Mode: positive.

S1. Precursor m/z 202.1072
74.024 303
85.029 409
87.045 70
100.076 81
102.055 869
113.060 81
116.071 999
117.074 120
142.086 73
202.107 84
Ion formula C9H16NO4+; adduct and structure open. Likely class: Carboxylic acids and derivatives. Confidence 0.99. Eluted at 0.8 min.
Fragment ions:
- m/z 74.024 C2H4NO2+
- m/z 85.029 C4H5O2+
- m/z 87.045 C4H7O2+
- m/z 100.076 C5H10NO+
- m/z 102.055 C4H8NO2+
- m/z 113.060 C6H9O2+
- m/z 116.071 C5H10NO2+
- m/z 142.086 C7H12NO2+
- m/z 202.107 C9H16NO4+ precursor

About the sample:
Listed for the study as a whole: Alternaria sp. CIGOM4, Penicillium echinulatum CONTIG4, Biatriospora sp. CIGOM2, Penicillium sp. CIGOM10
Mass spectrometer: Q Exactive Plus
Extract: methanol-chloroform 1:1, defatted with hexane
Material: fungal solid rice culture extract
Dataset: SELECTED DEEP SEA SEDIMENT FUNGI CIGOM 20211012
